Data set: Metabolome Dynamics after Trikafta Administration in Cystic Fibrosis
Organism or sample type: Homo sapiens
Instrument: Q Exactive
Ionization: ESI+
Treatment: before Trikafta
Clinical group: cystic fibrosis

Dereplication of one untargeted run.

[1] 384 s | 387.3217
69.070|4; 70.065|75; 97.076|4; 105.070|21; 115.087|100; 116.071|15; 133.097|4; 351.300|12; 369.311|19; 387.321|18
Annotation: Level 3: C21H42N2O4 | [M+H]+ | 3-hydroxyhexadecanoyl ornithine or isomer | CCCCCCCCCCCCCC(O)CC(=O)NC(CCCN)C(=O)O The spectrum does not place double bonds or branches.
Peak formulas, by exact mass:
69.070: C5H9+
70.065: C4H8N+
115.087: C5H11N2O+
116.071: C5H10NO2+
133.097: C5H13N2O2+
351.300: C21H39N2O2+ loss of 2 H2O
369.311: C21H41N2O3+ loss of H2O
387.321: precursor

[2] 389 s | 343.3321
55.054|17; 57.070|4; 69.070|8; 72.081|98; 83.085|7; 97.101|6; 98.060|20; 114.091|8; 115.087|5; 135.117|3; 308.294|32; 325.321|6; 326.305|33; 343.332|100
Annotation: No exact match. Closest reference: 3-hydroxylauroyl putrescine, CCCCCCCCCC(O)CC(=O)NCCCCN ([M+H]+ 287.2693), shifted by +56.0626 (+C4H8). Ion C20H43N2O2+, neutral C20H42N2O2. Likely change: C4H8 more (longer chain). The formula is firmer than the structure.
Peak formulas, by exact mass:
55.054: C4H7+
57.070: C4H9+
69.070: C5H9+
72.081: C4H10N+
83.085: C6H11+
97.101: C7H13+
98.060: C5H8NO+
114.091: C6H12NO+
115.087: C5H11N2O+
308.294: C20H38NO+ loss of H2O + NH3
325.321: C20H41N2O+ loss of H2O
326.305: C20H40NO2+ loss of NH3
343.332: precursor

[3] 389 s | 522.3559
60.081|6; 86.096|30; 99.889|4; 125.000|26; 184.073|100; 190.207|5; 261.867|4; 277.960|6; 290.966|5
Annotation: The ion is C26H53NO7P+.
Peak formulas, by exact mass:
60.081: C3H10N+
86.096: C5H12N+
125.000: C2H6O4P+
184.073: C5H15NO4P+

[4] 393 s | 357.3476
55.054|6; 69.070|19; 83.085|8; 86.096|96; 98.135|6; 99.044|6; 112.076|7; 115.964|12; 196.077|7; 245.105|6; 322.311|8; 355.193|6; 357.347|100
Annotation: Ion C21H45N2O2+, likely [M+H]+ of C21H44N2O2; structure open.
Ranked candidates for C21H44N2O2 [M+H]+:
22% CCCCCCCCCCCCCC(O)CC(=O)NCCCCCN (in silico)
78% other
Peak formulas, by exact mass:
55.054: C4H7+
69.070: C5H9+
83.085: C6H11+
86.096: C5H12N+
99.044: C5H7O2+
112.076: C6H10NO+
322.311: C21H40NO+ loss of H2O + NH3
357.347: precursor

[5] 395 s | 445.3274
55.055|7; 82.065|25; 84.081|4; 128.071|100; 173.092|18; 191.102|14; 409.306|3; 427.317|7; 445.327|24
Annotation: Ion formula probably C23H45N2O6+.
Peak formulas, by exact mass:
55.055: C4H7+
82.065: C5H8N+
84.081: C5H10N+
128.071: C6H10NO2+
173.092: C7H13N2O3+
191.102: C7H15N2O4+
427.317: C23H43N2O5+ loss of H2O
445.327: precursor

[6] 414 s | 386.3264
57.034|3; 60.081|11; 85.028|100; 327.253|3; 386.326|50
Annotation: CAR 15:0, C22H43NO4, [M+H]+; acylcarnitine by its class-specific fragments. The spectrum gives chain length, not branching or attachment site.
Peak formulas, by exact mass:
60.081: C3H10N+
85.028: C4H5O2+
386.326: precursor

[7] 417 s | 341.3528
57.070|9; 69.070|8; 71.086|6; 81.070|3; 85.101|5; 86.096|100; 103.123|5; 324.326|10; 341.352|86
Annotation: Ion C21H45N2O+, likely [M+H]+ of C21H44N2O; structure open.
Ranked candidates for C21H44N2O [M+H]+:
11% N-(5-aminopentyl)hexadecanamide, CCCCCCCCCCCCCCCC(=O)NCCCCCN (in silico)
89% other
Peak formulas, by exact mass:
57.070: C4H9+
69.070: C5H9+
71.086: C5H11+
85.101: C6H13+
86.096: C5H12N+
103.123: C5H15N2+
324.326: C21H42NO+ loss of NH3
341.352: precursor

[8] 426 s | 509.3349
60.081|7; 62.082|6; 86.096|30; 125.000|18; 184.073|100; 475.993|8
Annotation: The ion is C24H50N2O7P+.
Ranked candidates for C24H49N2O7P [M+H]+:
14% CCCCCCCCCCCCCCCC(=O)NC(COP(=O)([O-])OCC[N+](C)(C)C)C(=O)O
86% other
Peak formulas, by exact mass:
60.081: C3H10N+
86.096: C5H12N+
125.000: C2H6O4P+
184.073: C5H15NO4P+

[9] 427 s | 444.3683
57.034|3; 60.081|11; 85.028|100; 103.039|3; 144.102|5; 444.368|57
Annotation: Lipid: CAR 18:0;O (C25H49NO5, [M+H]+).
Peak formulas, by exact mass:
60.081: C3H10N+
85.028: C4H5O2+
144.102: C7H14NO2+
444.368: precursor

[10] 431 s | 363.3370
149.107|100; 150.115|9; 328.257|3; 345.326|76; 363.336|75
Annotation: Ion C23H43N2O+, likely [M+H]+ of C23H42N2O; structure open.
Peak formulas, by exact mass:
149.107: C9H13N2+
345.326: C23H41N2+ loss of H2O
363.336: precursor

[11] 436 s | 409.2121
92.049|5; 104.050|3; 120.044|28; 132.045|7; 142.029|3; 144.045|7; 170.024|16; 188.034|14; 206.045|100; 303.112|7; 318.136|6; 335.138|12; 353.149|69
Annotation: Formula only (level 4): C24H28N2O4, [M+H]+.
Peak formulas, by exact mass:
92.049: C6H6N+
120.044: C7H6NO+
132.045: C8H6NO+
144.045: C9H6NO+
188.034: C10H6NO3+
206.045: C10H8NO4+
335.138: C20H19N2O3+ loss of C4H10O
353.149: C20H21N2O4+ loss of C4H8

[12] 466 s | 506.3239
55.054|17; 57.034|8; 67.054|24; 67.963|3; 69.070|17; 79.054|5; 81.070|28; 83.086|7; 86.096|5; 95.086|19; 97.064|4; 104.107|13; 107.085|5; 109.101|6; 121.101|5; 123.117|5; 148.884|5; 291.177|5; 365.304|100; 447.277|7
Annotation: Level 3: LPE 20:2 | C25H48NO7P | [M+H]+. The chain is known only by its carbons and double bonds.
Peak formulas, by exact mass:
55.054: C4H7+
57.034: C3H5O+
67.054: C5H7+
69.070: C5H9+
79.054: C6H7+
81.070: C6H9+
83.086: C6H11+
95.086: C7H11+
97.064: C6H9O+
107.085: C8H11+
109.101: C8H13+
121.101: C9H13+
123.117: C9H15+
365.304: C23H41O3+
